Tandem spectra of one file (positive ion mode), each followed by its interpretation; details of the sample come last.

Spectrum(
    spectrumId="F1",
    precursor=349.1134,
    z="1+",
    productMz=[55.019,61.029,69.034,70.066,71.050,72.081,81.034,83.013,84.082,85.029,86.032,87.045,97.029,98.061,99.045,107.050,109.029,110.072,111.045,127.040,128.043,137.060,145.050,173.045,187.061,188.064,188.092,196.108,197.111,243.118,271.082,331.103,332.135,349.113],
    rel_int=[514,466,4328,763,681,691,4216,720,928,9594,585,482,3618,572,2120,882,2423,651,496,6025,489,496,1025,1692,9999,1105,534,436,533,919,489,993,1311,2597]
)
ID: Composition C14H21O10+; not identified further. Eluted at 1.2 min.
Annotated peaks: m/z 349.113 C14H21O10+ precursor | m/z 187.061 C8H11O5+ | m/z 173.045 C7H9O5+ | m/z 145.050 C6H9O4+ | m/z 137.060 C8H9O2+ | m/z 127.040 C6H7O3+ | m/z 111.045 C6H7O2+ | m/z 109.029 C6H5O2+ | m/z 107.050 C7H7O+ | m/z 99.045 C5H7O2+ | m/z 97.029 C5H5O2+ | m/z 87.045 C4H7O2+ | m/z 85.029 C4H5O2+ | m/z 83.013 C4H3O2+ | m/z 81.034 C5H5O+ | m/z 71.050 C4H7O+ | m/z 69.034 C4H5O+ | m/z 61.029 C2H5O2+ | m/z 55.019 C3H3O+

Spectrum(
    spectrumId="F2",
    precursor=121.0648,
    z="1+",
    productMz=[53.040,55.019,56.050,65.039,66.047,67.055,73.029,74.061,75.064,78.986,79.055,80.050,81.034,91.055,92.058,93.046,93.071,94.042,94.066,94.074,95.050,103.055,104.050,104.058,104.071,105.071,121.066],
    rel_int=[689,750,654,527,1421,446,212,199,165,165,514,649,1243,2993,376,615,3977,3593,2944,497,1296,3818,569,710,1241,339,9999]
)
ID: Composition C8H9O+; not identified further. Eluted at 1.3 min.
Annotated peaks: m/z 121.066 C8H9O+ precursor | m/z 103.055 C8H7+ (H2O lost) | m/z 95.050 C6H7O+ (C2H2 lost) | m/z 94.042 C6H6O+• | m/z 93.071 C7H9+ (CO lost) | m/z 91.055 C7H7+ (CH2O lost) | m/z 81.034 C5H5O+ (C3H4 lost) | m/z 79.055 C6H7+ (C2H2O lost) | m/z 67.055 C5H7+ (C3H2O lost) | m/z 65.039 C5H5+ (C3H4O lost) | m/z 55.019 C3H3O+ (C5H6 lost) | m/z 53.040 C4H5+ (C4H4O lost)

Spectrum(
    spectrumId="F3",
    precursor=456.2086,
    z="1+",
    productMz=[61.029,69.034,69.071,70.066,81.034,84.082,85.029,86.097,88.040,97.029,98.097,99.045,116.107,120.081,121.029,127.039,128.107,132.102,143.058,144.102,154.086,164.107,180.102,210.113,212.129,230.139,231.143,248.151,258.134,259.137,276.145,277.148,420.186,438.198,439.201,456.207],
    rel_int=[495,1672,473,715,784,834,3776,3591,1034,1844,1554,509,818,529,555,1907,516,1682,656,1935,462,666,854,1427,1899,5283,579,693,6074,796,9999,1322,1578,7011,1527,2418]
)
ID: C18H34NO12+; most likely C18H33NO12 as [M+H]+. No structure assigned. Eluted at 1.1 min.
Possible structures for C18H33NO12 [M+H]+ (probability): CC(C)CC(NCC1(O)OCC(O)C(OC2OC(CO)C(O)C(O)C2O)C1O)C(=O)O (0.23) | CC(C)CC(NCC1(O)OC(CO)C(OC2OC(CO)C(O)C(O)C2O)C1O)C(=O)O (0.13) | none of these (0.64)
Annotated peaks: m/z 456.207 C18H34NO12+ precursor | m/z 276.145 C12H22NO6+ | m/z 258.134 C12H20NO5+ | m/z 248.151 C11H22NO5+ | m/z 230.139 C11H20NO4+ | m/z 212.129 C11H18NO3+ | m/z 210.113 C11H16NO3+ | m/z 180.102 C10H14NO2+ | m/z 164.107 C10H14NO+ | m/z 154.086 C8H12NO2+ | m/z 144.102 C7H14NO2+ | m/z 132.102 C6H14NO2+ | m/z 128.107 C7H14NO+ | m/z 127.039 C6H7O3+ | m/z 121.029 C7H5O2+ | m/z 120.081 C8H10N+ | m/z 116.107 C6H14NO+ | m/z 99.045 C5H7O2+ | m/z 98.097 C6H12N+ | m/z 97.029 C5H5O2+ | m/z 88.040 C3H6NO2+ | m/z 86.097 C5H12N+ | m/z 85.029 C4H5O2+ | m/z 84.082 C5H10N+ | m/z 81.034 C5H5O+ | m/z 70.066 C4H8N+ | m/z 69.071 C5H9+ | m/z 69.034 C4H5O+ | m/z 61.029 C2H5O2+

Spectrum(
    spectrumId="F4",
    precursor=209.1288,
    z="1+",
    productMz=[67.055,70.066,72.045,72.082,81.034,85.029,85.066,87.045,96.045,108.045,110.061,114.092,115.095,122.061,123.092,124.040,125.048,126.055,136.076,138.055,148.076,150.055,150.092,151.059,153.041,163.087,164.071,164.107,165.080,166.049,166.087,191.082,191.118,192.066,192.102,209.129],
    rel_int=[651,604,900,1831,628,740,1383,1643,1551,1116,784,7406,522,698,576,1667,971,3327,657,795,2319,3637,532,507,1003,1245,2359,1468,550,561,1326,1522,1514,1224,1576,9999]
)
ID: Composition C11H17N2O2+; not identified further. Eluted at 1.2 min.
Annotated peaks: m/z 209.129 C11H17N2O2+ precursor | m/z 191.118 C11H15N2O+ (H2O lost) | m/z 166.087 C9H12NO2+ (C2H5N lost) | m/z 164.107 C10H14NO+ (CH3NO lost) | m/z 164.071 C9H10NO2+ (C2H7N lost) | m/z 163.087 C9H11N2O+ (C2H6O lost) | m/z 150.092 C9H12NO+ (C2H5NO lost) | m/z 150.055 C8H8NO2+ (C3H9N lost) | m/z 148.076 C9H10NO+ (C2H7NO lost) | m/z 138.055 C7H8NO2+ (C4H9N lost) | m/z 136.076 C8H10NO+ (C3H7NO lost) | m/z 126.055 C6H8NO2+ (C5H9N lost) | m/z 125.048 C6H7NO2+• | m/z 124.040 C6H6NO2+ (C5H11N lost) | m/z 123.092 C7H11N2+ (C4H6O2 lost) | m/z 122.061 C7H8NO+ (C4H9NO lost) | m/z 114.092 C6H12NO+ (C5H5NO lost) | m/z 110.061 C6H8NO+ (C5H9NO lost) | m/z 108.045 C6H6NO+ | m/z 96.045 C5H6NO+ | m/z 87.045 C4H7O2+ | m/z 85.066 C5H9O+ | m/z 85.029 C4H5O2+ | m/z 81.034 C5H5O+ | m/z 72.082 C4H10N+ | m/z 72.045 C3H6NO+ | m/z 70.066 C4H8N+ | m/z 67.055 C5H7+

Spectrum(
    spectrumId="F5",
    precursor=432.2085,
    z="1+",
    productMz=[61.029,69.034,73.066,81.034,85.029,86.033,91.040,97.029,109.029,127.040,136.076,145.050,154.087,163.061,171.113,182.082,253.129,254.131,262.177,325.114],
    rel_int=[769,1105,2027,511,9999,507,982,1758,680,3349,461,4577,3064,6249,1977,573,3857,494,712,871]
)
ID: Composition C16H34NO12+; not identified further. Eluted at 1.2 min.
Annotated peaks: m/z 253.129 C10H21O7+ | m/z 182.082 C9H12NO3+ | m/z 163.061 C6H11O5+ | m/z 154.087 C8H12NO2+ | m/z 145.050 C6H9O4+ | m/z 127.040 C6H7O3+ | m/z 109.029 C6H5O2+ | m/z 97.029 C5H5O2+ | m/z 91.040 C3H7O3+ | m/z 85.029 C4H5O2+ | m/z 81.034 C5H5O+ | m/z 73.066 C4H9O+ | m/z 69.034 C4H5O+ | m/z 61.029 C2H5O2+

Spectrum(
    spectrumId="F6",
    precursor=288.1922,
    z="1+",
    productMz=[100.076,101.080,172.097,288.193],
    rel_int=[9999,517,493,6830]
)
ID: Composition C13H26N3O4+; not identified further. Eluted at 1.1 min.
Annotated peaks: m/z 288.193 C13H26N3O4+ precursor | m/z 172.097 C8H14NO3+ | m/z 100.076 C5H10NO+

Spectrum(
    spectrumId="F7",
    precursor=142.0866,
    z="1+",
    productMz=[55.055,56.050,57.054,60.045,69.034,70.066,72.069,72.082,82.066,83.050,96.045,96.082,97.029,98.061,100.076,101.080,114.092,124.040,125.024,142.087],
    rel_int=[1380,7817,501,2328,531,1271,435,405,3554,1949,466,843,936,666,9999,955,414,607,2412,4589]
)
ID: Composition C7H12NO2+; not identified further. Eluted at 1.4 min.
Annotated peaks: m/z 142.087 C7H12NO2+ precursor | m/z 114.092 C6H12NO+ (CO lost) | m/z 100.076 C5H10NO+ (C2H2O lost) | m/z 98.061 C5H8NO+ (C2H4O lost) | m/z 97.029 C5H5O2+ (C2H7N lost) | m/z 96.082 C6H10N+ (CH2O2 lost) | m/z 96.045 C5H6NO+ (C2H6O lost) | m/z 83.050 C5H7O+ (C2H5NO lost) | m/z 82.066 C5H8N+ (C2H4O2 lost) | m/z 72.082 C4H10N+ (C3H2O2 lost) | m/z 70.066 C4H8N+ (C3H4O2 lost) | m/z 69.034 C4H5O+ (C3H7NO lost) | m/z 60.045 C2H6NO+ (C5H6O lost) | m/z 56.050 C3H6N+ (C4H6O2 lost) | m/z 55.055 C4H7+ (C3H5NO2 lost)

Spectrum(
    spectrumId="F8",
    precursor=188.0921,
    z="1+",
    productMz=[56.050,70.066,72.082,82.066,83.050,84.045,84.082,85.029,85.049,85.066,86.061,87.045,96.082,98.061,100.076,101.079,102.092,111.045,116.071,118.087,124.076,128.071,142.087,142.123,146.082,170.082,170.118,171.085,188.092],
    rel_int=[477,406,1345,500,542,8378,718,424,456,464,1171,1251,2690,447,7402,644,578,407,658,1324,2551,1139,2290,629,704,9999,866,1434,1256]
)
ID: C8H14NO4+; most likely C8H13NO4 as [M+H]+. No structure assigned. Eluted at 1.3 min.
Annotated peaks: m/z 188.092 C8H14NO4+ precursor | m/z 170.082 C8H12NO3+ (H2O lost) | m/z 146.082 C6H12NO3+ (C2H2O lost) | m/z 142.087 C7H12NO2+ (CH2O2 lost) | m/z 128.071 C6H10NO2+ (C2H4O2 lost) | m/z 124.076 C7H10NO+ (CH2O2 + H2O lost) | m/z 118.087 C5H12NO2+ (C3H2O2 lost) | m/z 116.071 C5H10NO2+ (C3H4O2 lost) | m/z 111.045 C6H7O2+ (C2H7NO2 lost) | m/z 102.092 C5H12NO+ (C3H2O3 lost) | m/z 100.076 C5H10NO+ (C3H4O3 lost) | m/z 98.061 C5H8NO+ (C3H6O3 lost) | m/z 96.082 C6H10N+ (C2H4O4 lost) | m/z 87.045 C4H7O2+ | m/z 86.061 C4H8NO+ | m/z 85.066 C5H9O+ | m/z 85.029 C4H5O2+ | m/z 84.082 C5H10N+ | m/z 84.045 C4H6NO+ | m/z 83.050 C5H7O+ | m/z 82.066 C5H8N+ | m/z 72.082 C4H10N+ | m/z 70.066 C4H8N+ | m/z 56.050 C3H6N+

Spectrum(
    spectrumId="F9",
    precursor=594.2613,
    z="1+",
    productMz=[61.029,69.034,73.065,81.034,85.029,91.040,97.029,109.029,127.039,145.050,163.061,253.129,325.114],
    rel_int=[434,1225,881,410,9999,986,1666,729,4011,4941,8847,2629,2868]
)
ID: C22H44NO17+; most likely C22H40O17 as [M+NH4]+. No structure assigned. Eluted at 1.2 min.
Annotated peaks: m/z 325.114 C12H21O10+ | m/z 253.129 C10H21O7+ | m/z 163.061 C6H11O5+ | m/z 145.050 C6H9O4+ | m/z 127.039 C6H7O3+ | m/z 109.029 C6H5O2+ | m/z 97.029 C5H5O2+ | m/z 91.040 C3H7O3+ | m/z 85.029 C4H5O2+ | m/z 81.034 C5H5O+ | m/z 73.065 C4H9O+ | m/z 69.034 C4H5O+ | m/z 61.029 C2H5O2+

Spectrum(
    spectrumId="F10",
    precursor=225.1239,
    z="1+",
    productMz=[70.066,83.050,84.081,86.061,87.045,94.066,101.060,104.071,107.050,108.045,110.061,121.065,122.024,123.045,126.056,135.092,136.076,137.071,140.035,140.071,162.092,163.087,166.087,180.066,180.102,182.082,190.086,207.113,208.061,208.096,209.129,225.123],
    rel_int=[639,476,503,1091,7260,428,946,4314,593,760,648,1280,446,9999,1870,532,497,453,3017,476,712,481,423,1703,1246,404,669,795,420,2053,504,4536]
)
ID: Composition C11H17N2O3+; not identified further. Eluted at 1.4 min.
Annotated peaks: m/z 225.123 C11H17N2O3+ precursor | m/z 190.086 C11H12NO2+ (H2O + NH3 lost) | m/z 182.082 C9H12NO3+ (C2H5N lost) | m/z 180.066 C9H10NO3+ (C2H7N lost) | m/z 166.087 C9H12NO2+ (C2H5NO lost) | m/z 163.087 C9H11N2O+ (C2H6O2 lost) | m/z 162.092 C10H12NO+ (CH5NO2 lost) | m/z 140.071 C7H10NO2+ (C4H7NO lost) | m/z 140.035 C6H6NO3+ (C5H11N lost) | m/z 137.071 C7H9N2O+ (C4H8O2 lost) | m/z 136.076 C8H10NO+ (C3H7NO2 lost) | m/z 135.092 C8H11N2+ (C3H6O3 lost) | m/z 126.056 C6H8NO2+ (C5H9NO lost) | m/z 123.045 C7H7O2+ | m/z 122.024 C6H4NO2+ | m/z 121.065 C8H9O+ | m/z 110.061 C6H8NO+ | m/z 108.045 C6H6NO+ | m/z 107.050 C7H7O+ | m/z 104.071 C4H10NO2+ | m/z 101.060 C5H9O2+ | m/z 94.066 C6H8N+ | m/z 87.045 C4H7O2+ | m/z 86.061 C4H8NO+ | m/z 84.081 C5H10N+ | m/z 83.050 C5H7O+ | m/z 70.066 C4H8N+

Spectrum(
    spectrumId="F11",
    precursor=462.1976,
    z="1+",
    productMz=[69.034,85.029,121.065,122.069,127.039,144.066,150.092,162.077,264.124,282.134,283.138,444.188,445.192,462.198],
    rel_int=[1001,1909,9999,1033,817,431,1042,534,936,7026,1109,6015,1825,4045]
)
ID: Composition C20H32NO11+; not identified further. Eluted at 1.3 min.
Annotated peaks: m/z 462.198 C20H32NO11+ precursor | m/z 444.188 C20H30NO10+ (H2O lost) | m/z 282.134 C14H20NO5+ | m/z 264.124 C14H18NO4+ | m/z 162.077 C6H12NO4+ | m/z 150.092 C9H12NO+ | m/z 144.066 C6H10NO3+ | m/z 127.039 C6H7O3+ | m/z 121.065 C8H9O+ | m/z 85.029 C4H5O2+ | m/z 69.034 C4H5O+

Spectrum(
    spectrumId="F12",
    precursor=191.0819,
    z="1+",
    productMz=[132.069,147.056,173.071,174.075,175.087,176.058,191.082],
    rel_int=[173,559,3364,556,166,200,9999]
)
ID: C10H11N2O2+; most likely C10H10N2O2 as [M+H]+. No structure assigned. Eluted at 1.4 min.
Possible structures for C10H10N2O2 [M+H]+ (probability): 2-[(1S)-1-hydroxyethyl]-1H-quinazolin-4-one, CC(O)c1nc(O)c2ccccc2n1 (0.20) | none of these (0.80)
Annotated peaks: m/z 191.082 C10H11N2O2+ precursor | m/z 173.071 C10H9N2O+ (H2O lost) | m/z 147.056 C8H7N2O+ (C2H4O lost)

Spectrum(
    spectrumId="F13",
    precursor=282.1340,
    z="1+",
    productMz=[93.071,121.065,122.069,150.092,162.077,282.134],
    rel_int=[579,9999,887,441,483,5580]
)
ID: Composition C14H20NO5+; not identified further. Eluted at 1.2 min.
Annotated peaks: m/z 282.134 C14H20NO5+ precursor | m/z 162.077 C6H12NO4+ | m/z 150.092 C9H12NO+ | m/z 121.065 C8H9O+ | m/z 93.071 C7H9+

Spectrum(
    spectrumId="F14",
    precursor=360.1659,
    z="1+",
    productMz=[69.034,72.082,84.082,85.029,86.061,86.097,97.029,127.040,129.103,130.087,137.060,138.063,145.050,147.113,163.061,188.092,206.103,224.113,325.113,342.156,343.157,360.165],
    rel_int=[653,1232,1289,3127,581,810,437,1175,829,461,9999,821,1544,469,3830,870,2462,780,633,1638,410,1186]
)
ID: Composition C16H26NO8+; not identified further. Eluted at 1.3 min.
Annotated peaks: m/z 360.165 C16H26NO8+ precursor | m/z 342.156 C16H24NO7+ (H2O lost) | m/z 224.113 C8H18NO6+ | m/z 206.103 C8H16NO5+ | m/z 188.092 C8H14NO4+ | m/z 163.061 C6H11O5+ | m/z 145.050 C6H9O4+ | m/z 137.060 C8H9O2+ | m/z 130.087 C6H12NO2+ | m/z 127.040 C6H7O3+ | m/z 97.029 C5H5O2+ | m/z 86.097 C5H12N+ | m/z 86.061 C4H8NO+ | m/z 85.029 C4H5O2+ | m/z 84.082 C5H10N+ | m/z 72.082 C4H10N+ | m/z 69.034 C4H5O+

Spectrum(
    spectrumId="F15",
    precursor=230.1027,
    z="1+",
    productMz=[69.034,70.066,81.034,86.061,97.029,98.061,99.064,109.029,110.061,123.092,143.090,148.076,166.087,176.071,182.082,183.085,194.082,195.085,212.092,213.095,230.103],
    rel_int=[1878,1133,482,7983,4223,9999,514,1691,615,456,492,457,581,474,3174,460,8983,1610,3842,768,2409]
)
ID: Composition C10H16NO5+; not identified further. Eluted at 1.1 min.
Annotated peaks: m/z 230.103 C10H16NO5+ precursor | m/z 212.092 C10H14NO4+ (H2O lost) | m/z 194.082 C10H12NO3+ (2 H2O lost) | m/z 182.082 C9H12NO3+ (CH4O2 lost) | m/z 176.071 C10H10NO2+ (3 H2O lost) | m/z 166.087 C9H12NO2+ (CH2O2 + H2O lost) | m/z 148.076 C9H10NO+ (CH6O4 lost) | m/z 110.061 C6H8NO+ | m/z 109.029 C6H5O2+ | m/z 98.061 C5H8NO+ | m/z 97.029 C5H5O2+ | m/z 86.061 C4H8NO+ | m/z 81.034 C5H5O+ | m/z 70.066 C4H8N+ | m/z 69.034 C4H5O+

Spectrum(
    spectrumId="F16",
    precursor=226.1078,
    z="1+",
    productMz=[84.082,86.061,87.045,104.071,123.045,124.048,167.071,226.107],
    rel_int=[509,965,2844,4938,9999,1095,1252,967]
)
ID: Composition C11H16NO4+; not identified further. Eluted at 1.4 min.
Annotated peaks: m/z 226.107 C11H16NO4+ precursor | m/z 167.071 C9H11O3+ (C2H5NO lost) | m/z 123.045 C7H7O2+ | m/z 104.071 C4H10NO2+ | m/z 87.045 C4H7O2+ | m/z 86.061 C4H8NO+ | m/z 84.082 C5H10N+

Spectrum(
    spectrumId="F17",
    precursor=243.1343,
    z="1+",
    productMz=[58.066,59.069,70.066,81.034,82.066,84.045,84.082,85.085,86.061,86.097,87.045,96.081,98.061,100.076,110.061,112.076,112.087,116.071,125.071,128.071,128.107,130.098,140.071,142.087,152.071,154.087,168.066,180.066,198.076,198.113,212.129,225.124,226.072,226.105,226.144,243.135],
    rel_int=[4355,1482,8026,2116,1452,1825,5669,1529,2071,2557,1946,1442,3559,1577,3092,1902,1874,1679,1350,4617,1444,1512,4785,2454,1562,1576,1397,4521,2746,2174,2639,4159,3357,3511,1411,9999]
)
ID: C11H19N2O4+; most likely C11H18N2O4 as [M+H]+. No structure assigned. Eluted at 1.4 min.
Annotated peaks: m/z 243.135 C11H19N2O4+ precursor | m/z 225.124 C11H17N2O3+ (H2O lost) | m/z 198.113 C10H16NO3+ (CH3NO lost) | m/z 180.066 C9H10NO3+ (C2H9NO lost) | m/z 168.066 C8H10NO3+ (C3H9NO lost) | m/z 154.087 C8H12NO2+ (C3H7NO2 lost) | m/z 152.071 C8H10NO2+ (C3H9NO2 lost) | m/z 142.087 C7H12NO2+ | m/z 140.071 C7H10NO2+ | m/z 128.107 C7H14NO+ | m/z 128.071 C6H10NO2+ | m/z 125.071 C6H9N2O+ | m/z 116.071 C5H10NO2+ | m/z 112.076 C6H10NO+ | m/z 110.061 C6H8NO+ | m/z 100.076 C5H10NO+ | m/z 98.061 C5H8NO+ | m/z 96.081 C6H10N+ | m/z 87.045 C4H7O2+ | m/z 86.097 C5H12N+ | m/z 86.061 C4H8NO+ | m/z 84.082 C5H10N+ | m/z 84.045 C4H6NO+ | m/z 82.066 C5H8N+ | m/z 81.034 C5H5O+ | m/z 70.066 C4H8N+ | m/z 58.066 C3H8N+

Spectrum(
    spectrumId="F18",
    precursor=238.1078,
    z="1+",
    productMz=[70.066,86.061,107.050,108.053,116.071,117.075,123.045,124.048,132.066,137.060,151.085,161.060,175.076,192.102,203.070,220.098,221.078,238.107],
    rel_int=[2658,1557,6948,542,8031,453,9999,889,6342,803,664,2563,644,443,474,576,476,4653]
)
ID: Composition C12H16NO4+; not identified further. Eluted at 1.3 min.
Annotated peaks: m/z 238.107 C12H16NO4+ precursor | m/z 220.098 C12H14NO3+ (H2O lost) | m/z 192.102 C11H14NO2+ (CH2O2 lost) | m/z 175.076 C11H11O2+ (CH5NO2 lost) | m/z 161.060 C10H9O2+ (C2H7NO2 lost) | m/z 137.060 C8H9O2+ | m/z 132.066 C5H10NO3+ | m/z 123.045 C7H7O2+ | m/z 116.071 C5H10NO2+ | m/z 107.050 C7H7O+ | m/z 86.061 C4H8NO+ | m/z 70.066 C4H8N+

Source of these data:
Organism: Cyrtopodium glutiniferum
Instrument: Q Exactive Plus
Preparation in this study: Orchid extracts analysed on a Q Exactive Plus mass spectrometer.
Data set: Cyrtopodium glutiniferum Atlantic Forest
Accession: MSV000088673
